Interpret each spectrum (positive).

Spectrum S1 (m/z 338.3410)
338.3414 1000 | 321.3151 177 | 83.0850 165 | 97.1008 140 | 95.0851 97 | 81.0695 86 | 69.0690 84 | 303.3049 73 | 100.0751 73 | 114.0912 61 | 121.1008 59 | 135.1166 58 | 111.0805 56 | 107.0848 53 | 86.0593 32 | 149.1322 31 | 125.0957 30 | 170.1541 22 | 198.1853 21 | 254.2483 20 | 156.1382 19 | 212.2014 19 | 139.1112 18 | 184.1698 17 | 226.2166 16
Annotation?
Level 3: C22H43NO | [M+H]+ | FA 22:1 amide or isomer. RT = 1230 s.
Peak assignments: 69.0690 = C5H9+ | 81.0695 = C6H9+ | 83.0850 = C6H11+ | 86.0593 = C4H8NO+ | 95.0851 = C7H11+ | 97.1008 = C7H13+ | 100.0751 = C5H10NO+ | 107.0848 = C8H11+ | 111.0805 = C7H11O+ | 114.0912 = C6H12NO+ | 121.1008 = C9H13+ | 125.0957 = C8H13O+ | 135.1166 = C10H15+ | 139.1112 = C9H15O+ | 149.1322 = C11H17+ | 156.1382 = C9H18NO+ | 170.1541 = C10H20NO+ | 184.1698 = C11H22NO+ | 198.1853 = C12H24NO+ | 212.2014 = C13H26NO+ | 226.2166 = C14H28NO+ | 254.2483 = C16H32NO+ | 303.3049 = C22H39+ | 321.3151 = C22H41O+ | 338.3414 = C22H44NO+ (precursor)

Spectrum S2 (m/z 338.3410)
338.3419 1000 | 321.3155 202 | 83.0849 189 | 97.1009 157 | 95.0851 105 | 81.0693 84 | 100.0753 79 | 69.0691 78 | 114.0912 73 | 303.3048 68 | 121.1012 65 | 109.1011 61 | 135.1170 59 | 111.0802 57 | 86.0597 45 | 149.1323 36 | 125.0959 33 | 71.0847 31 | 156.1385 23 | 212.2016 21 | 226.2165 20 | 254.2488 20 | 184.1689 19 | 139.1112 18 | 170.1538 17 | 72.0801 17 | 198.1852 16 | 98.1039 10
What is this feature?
Tentative: FA 22:1 amide (C22H43NO, [M+H]+). Class: fatty acid amide. RT = 1232 s.
Peak assignments: 69.0691 = C5H9+ | 71.0847 = C5H11+ | 81.0693 = C6H9+ | 83.0849 = C6H11+ | 86.0597 = C4H8NO+ | 95.0851 = C7H11+ | 97.1009 = C7H13+ | 100.0753 = C5H10NO+ | 109.1011 = C8H13+ | 111.0802 = C7H11O+ | 114.0912 = C6H12NO+ | 121.1012 = C9H13+ | 125.0959 = C8H13O+ | 135.1170 = C10H15+ | 139.1112 = C9H15O+ | 149.1323 = C11H17+ | 156.1385 = C9H18NO+ | 170.1538 = C10H20NO+ | 184.1689 = C11H22NO+ | 198.1852 = C12H24NO+ | 212.2016 = C13H26NO+ | 226.2165 = C14H28NO+ | 254.2488 = C16H32NO+ | 303.3048 = C22H39+ | 321.3155 = C22H41O+ | 338.3419 = C22H44NO+ (precursor)

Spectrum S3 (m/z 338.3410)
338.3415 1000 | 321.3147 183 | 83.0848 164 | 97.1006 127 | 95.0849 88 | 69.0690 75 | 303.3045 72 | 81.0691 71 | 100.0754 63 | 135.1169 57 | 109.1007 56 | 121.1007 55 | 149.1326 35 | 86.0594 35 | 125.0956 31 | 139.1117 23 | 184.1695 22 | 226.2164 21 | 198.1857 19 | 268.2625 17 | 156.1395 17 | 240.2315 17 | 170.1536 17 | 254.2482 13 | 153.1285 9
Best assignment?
Tentative: FA 22:1 amide (C22H43NO, [M+H]+). RT = 1244 s.
Peak assignments: 69.0690 = C5H9+ | 81.0691 = C6H9+ | 83.0848 = C6H11+ | 86.0594 = C4H8NO+ | 95.0849 = C7H11+ | 97.1006 = C7H13+ | 100.0754 = C5H10NO+ | 109.1007 = C8H13+ | 121.1007 = C9H13+ | 125.0956 = C8H13O+ | 135.1169 = C10H15+ | 139.1117 = C9H15O+ | 149.1326 = C11H17+ | 170.1536 = C10H20NO+ | 184.1695 = C11H22NO+ | 198.1857 = C12H24NO+ | 226.2164 = C14H28NO+ | 240.2315 = C15H30NO+ | 254.2482 = C16H32NO+ | 303.3045 = C22H39+ | 321.3147 = C22H41O+ | 338.3415 = C22H44NO+ (precursor)

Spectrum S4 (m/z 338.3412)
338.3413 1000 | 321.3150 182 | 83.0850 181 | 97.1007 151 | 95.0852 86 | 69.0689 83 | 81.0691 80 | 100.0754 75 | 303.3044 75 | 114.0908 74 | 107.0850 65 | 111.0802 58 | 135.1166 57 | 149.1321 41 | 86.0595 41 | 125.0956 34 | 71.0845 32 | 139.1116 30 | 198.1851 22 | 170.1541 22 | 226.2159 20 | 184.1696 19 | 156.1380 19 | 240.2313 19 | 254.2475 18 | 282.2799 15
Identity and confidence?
Tentative: FA 22:1 amide (C22H43NO, [M+H]+). The chain is known only by its carbons and double bonds. RT = 1246 s.
Peak assignments: 69.0689 = C5H9+ | 71.0845 = C5H11+ | 81.0691 = C6H9+ | 83.0850 = C6H11+ | 86.0595 = C4H8NO+ | 95.0852 = C7H11+ | 97.1007 = C7H13+ | 100.0754 = C5H10NO+ | 107.0850 = C8H11+ | 111.0802 = C7H11O+ | 114.0908 = C6H12NO+ | 125.0956 = C8H13O+ | 135.1166 = C10H15+ | 139.1116 = C9H15O+ | 149.1321 = C11H17+ | 156.1380 = C9H18NO+ | 170.1541 = C10H20NO+ | 184.1696 = C11H22NO+ | 198.1851 = C12H24NO+ | 226.2159 = C14H28NO+ | 240.2313 = C15H30NO+ | 254.2475 = C16H32NO+ | 303.3044 = C22H39+ | 321.3150 = C22H41O+ | 338.3413 = C22H44NO+ (precursor)

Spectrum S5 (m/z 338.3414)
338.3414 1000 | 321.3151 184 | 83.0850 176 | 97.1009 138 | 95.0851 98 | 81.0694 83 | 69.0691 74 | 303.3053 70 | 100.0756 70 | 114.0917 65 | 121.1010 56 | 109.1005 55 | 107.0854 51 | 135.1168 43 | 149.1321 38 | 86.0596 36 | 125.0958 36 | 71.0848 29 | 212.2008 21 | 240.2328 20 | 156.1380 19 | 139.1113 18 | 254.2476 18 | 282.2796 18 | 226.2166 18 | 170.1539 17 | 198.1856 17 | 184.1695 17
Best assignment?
Tentative: FA 22:1 amide (C22H43NO, [M+H]+). Double-bond position and branching are not determined. Compound class: fatty acid amide. RT = 1247 s.
Peak assignments: 69.0691 = C5H9+ | 71.0848 = C5H11+ | 81.0694 = C6H9+ | 83.0850 = C6H11+ | 86.0596 = C4H8NO+ | 95.0851 = C7H11+ | 97.1009 = C7H13+ | 100.0756 = C5H10NO+ | 107.0854 = C8H11+ | 109.1005 = C8H13+ | 114.0917 = C6H12NO+ | 121.1010 = C9H13+ | 125.0958 = C8H13O+ | 135.1168 = C10H15+ | 139.1113 = C9H15O+ | 149.1321 = C11H17+ | 156.1380 = C9H18NO+ | 170.1539 = C10H20NO+ | 184.1695 = C11H22NO+ | 198.1856 = C12H24NO+ | 212.2008 = C13H26NO+ | 226.2166 = C14H28NO+ | 240.2328 = C15H30NO+ | 254.2476 = C16H32NO+ | 303.3053 = C22H39+ | 321.3151 = C22H41O+ | 338.3414 = C22H44NO+ (precursor)

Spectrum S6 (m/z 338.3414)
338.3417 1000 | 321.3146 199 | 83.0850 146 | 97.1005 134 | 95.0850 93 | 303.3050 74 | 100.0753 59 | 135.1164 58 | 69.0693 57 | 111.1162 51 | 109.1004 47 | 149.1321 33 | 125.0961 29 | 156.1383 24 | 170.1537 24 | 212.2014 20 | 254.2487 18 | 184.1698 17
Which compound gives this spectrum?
C22H43NO, [M+H]+: FA 22:1 amide or an isomer (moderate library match). Double-bond position and branching are not determined. (fatty acid amide). RT = 1260 s.
Peak assignments: 69.0693 = C5H9+ | 83.0850 = C6H11+ | 95.0850 = C7H11+ | 97.1005 = C7H13+ | 100.0753 = C5H10NO+ | 109.1004 = C8H13+ | 111.1162 = C8H15+ | 135.1164 = C10H15+ | 149.1321 = C11H17+ | 303.3050 = C22H39+ | 321.3146 = C22H41O+ | 338.3417 = C22H44NO+ (precursor)

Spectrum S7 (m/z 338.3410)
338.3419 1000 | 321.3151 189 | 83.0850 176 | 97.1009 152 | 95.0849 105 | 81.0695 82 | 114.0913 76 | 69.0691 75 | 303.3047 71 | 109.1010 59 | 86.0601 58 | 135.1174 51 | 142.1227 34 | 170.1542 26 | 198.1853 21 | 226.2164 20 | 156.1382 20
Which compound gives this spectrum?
[M+H]+ of C22H43NO. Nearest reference: FA 22:1 amide; the fit is partial. Double-bond position and branching are not determined. Belongs to fatty acid amide. RT = 1261 s.
Peak assignments: 69.0691 = C5H9+ | 81.0695 = C6H9+ | 83.0850 = C6H11+ | 95.0849 = C7H11+ | 97.1009 = C7H13+ | 109.1010 = C8H13+ | 114.0913 = C6H12NO+ | 135.1174 = C10H15+ | 303.3047 = C22H39+ | 321.3151 = C22H41O+ | 338.3419 = C22H44NO+ (precursor)

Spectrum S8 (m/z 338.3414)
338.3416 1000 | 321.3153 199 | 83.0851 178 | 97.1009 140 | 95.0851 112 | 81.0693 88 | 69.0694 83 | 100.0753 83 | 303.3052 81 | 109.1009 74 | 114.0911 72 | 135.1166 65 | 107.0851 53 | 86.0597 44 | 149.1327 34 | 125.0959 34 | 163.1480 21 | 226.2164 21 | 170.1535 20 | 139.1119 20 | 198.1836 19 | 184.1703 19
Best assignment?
[M+H]+ of C22H43NO. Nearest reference: FA 22:1 amide; the fit is partial. RT = 1262 s.
Peak assignments: 69.0694 = C5H9+ | 81.0693 = C6H9+ | 83.0851 = C6H11+ | 95.0851 = C7H11+ | 97.1009 = C7H13+ | 100.0753 = C5H10NO+ | 107.0851 = C8H11+ | 109.1009 = C8H13+ | 114.0911 = C6H12NO+ | 135.1166 = C10H15+ | 149.1327 = C11H17+ | 303.3052 = C22H39+ | 321.3153 = C22H41O+ | 338.3416 = C22H44NO+ (precursor)

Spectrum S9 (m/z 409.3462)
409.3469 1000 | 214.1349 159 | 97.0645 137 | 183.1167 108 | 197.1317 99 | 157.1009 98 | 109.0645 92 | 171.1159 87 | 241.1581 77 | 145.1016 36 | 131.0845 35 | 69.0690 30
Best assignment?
Precursor ion composition C29H45O+; no structure assigned. RT = 1266 s.
Peak assignments: 69.0690 = C5H9+ | 97.0645 = C6H9O+ | 109.0645 = C7H9O+ | 131.0845 = C10H11+ | 145.1016 = C11H13+ | 157.1009 = C12H13+ | 171.1159 = C13H15+ | 183.1167 = C14H15+ | 197.1317 = C15H17+ | 214.1349 = C15H18O+• | 241.1581 = C17H21O+ | 409.3469 = C29H45O+ (precursor)

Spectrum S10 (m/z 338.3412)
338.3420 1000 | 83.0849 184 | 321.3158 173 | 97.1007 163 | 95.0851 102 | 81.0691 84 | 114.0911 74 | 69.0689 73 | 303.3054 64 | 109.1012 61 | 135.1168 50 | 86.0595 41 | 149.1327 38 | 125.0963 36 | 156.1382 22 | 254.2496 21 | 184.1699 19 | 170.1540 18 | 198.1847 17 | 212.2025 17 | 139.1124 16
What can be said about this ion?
Level 3: C22H43NO | [M+H]+ | FA 22:1 amide or isomer. RT = 1276 s.
Peak assignments: 69.0689 = C5H9+ | 81.0691 = C6H9+ | 83.0849 = C6H11+ | 95.0851 = C7H11+ | 97.1007 = C7H13+ | 109.1012 = C8H13+ | 114.0911 = C6H12NO+ | 135.1168 = C10H15+ | 149.1327 = C11H17+ | 303.3054 = C22H39+ | 321.3158 = C22H41O+ | 338.3420 = C22H44NO+ (precursor)

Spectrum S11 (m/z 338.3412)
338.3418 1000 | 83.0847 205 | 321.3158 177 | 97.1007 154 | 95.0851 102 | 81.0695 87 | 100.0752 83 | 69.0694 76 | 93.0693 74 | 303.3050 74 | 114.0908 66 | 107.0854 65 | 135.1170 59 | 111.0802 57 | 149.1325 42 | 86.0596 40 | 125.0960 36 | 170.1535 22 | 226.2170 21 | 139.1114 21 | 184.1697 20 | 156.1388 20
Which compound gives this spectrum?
Level 3: C22H43NO | [M+H]+ | FA 22:1 amide or isomer. Double-bond position and branching are not determined. (fatty acid amide). RT = 1277 s.
Peak assignments: 69.0694 = C5H9+ | 81.0695 = C6H9+ | 83.0847 = C6H11+ | 93.0693 = C7H9+ | 95.0851 = C7H11+ | 97.1007 = C7H13+ | 100.0752 = C5H10NO+ | 107.0854 = C8H11+ | 114.0908 = C6H12NO+ | 135.1170 = C10H15+ | 149.1325 = C11H17+ | 303.3050 = C22H39+ | 321.3158 = C22H41O+ | 338.3418 = C22H44NO+ (precursor)

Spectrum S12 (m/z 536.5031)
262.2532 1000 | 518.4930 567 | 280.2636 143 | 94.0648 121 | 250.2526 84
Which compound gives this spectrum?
Likely formula C34H65NO3 ([M+H]+, ion C34H66NO3+). Class: Sphingolipids. Confidence 0.99. RT = 1285 s.
Peak assignments: 94.0648 = C6H8N+ | 250.2526 = C17H32N+ | 262.2532 = C18H32N+ | 280.2636 = C18H34NO+ | 518.4930 = C34H64NO2+

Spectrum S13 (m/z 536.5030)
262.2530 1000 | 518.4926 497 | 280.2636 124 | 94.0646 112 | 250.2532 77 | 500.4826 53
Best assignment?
Likely formula C34H65NO3 ([M+H]+, ion C34H66NO3+). Confidence 0.95. RT = 1286 s.
Peak assignments: 94.0646 = C6H8N+ | 250.2532 = C17H32N+ | 262.2530 = C18H32N+ | 280.2636 = C18H34NO+ | 500.4826 = C34H62NO+ | 518.4926 = C34H64NO2+

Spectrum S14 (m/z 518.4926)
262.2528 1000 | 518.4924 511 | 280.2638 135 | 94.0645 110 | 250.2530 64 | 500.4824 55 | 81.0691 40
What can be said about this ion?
The ion is C34H64NO2+. Confidence 1.00. RT = 1287 s.
Peak assignments: 81.0691 = C6H9+ | 94.0645 = C6H8N+ | 250.2530 = C17H32N+ | 262.2528 = C18H32N+ | 280.2638 = C18H34NO+ | 500.4824 = C34H62NO+ | 518.4924 = C34H64NO2+ (precursor)

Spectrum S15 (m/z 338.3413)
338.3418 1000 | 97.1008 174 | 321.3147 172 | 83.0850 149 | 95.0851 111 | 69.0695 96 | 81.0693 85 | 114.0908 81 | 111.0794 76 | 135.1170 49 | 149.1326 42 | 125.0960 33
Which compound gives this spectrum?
C22H43NO, [M+H]+: FA 22:1 amide or an isomer (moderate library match). RT = 1290 s.
Peak assignments: 69.0695 = C5H9+ | 81.0693 = C6H9+ | 83.0850 = C6H11+ | 95.0851 = C7H11+ | 97.1008 = C7H13+ | 114.0908 = C6H12NO+ | 135.1170 = C10H15+ | 149.1326 = C11H17+ | 321.3147 = C22H41O+ | 338.3418 = C22H44NO+ (precursor)

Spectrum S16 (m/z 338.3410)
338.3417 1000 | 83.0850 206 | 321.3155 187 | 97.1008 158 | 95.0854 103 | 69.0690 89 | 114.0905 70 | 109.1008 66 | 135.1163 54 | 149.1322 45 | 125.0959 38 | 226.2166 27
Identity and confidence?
[M+H]+ of C22H43NO. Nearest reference: FA 22:1 amide; the fit is partial. Double-bond position and branching are not determined. Class: fatty acid amide. RT = 1291 s.
Peak assignments: 69.0690 = C5H9+ | 83.0850 = C6H11+ | 95.0854 = C7H11+ | 97.1008 = C7H13+ | 109.1008 = C8H13+ | 114.0905 = C6H12NO+ | 135.1163 = C10H15+ | 149.1322 = C11H17+ | 321.3155 = C22H41O+ | 338.3417 = C22H44NO+ (precursor)

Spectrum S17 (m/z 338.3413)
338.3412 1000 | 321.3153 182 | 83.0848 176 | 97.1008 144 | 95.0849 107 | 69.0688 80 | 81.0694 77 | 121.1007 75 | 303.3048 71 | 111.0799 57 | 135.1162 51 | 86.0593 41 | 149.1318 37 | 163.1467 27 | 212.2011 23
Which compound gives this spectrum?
C22H43NO, [M+H]+: FA 22:1 amide or an isomer (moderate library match). Compound class: fatty acid amide. RT = 1293 s.
Peak assignments: 69.0688 = C5H9+ | 81.0694 = C6H9+ | 83.0848 = C6H11+ | 95.0849 = C7H11+ | 97.1008 = C7H13+ | 121.1007 = C9H13+ | 135.1162 = C10H15+ | 149.1318 = C11H17+ | 303.3048 = C22H39+ | 321.3153 = C22H41O+ | 338.3412 = C22H44NO+ (precursor)

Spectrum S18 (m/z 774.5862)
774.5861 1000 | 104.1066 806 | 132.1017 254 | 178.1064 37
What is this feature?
Ion formula probably C46H80NO8+. RT = 1298 s.
Peak assignments: 104.1066 = C5H14NO+ | 132.1017 = C6H14NO2+ | 178.1064 = C7H16NO4+ | 774.5861 = C46H80NO8+ (precursor)

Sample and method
Organism or sample type: Montastraea cavernosa
Acquired on: impact II
Preparation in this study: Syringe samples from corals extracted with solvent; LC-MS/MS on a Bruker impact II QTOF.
Material: coral syringe sample
Project: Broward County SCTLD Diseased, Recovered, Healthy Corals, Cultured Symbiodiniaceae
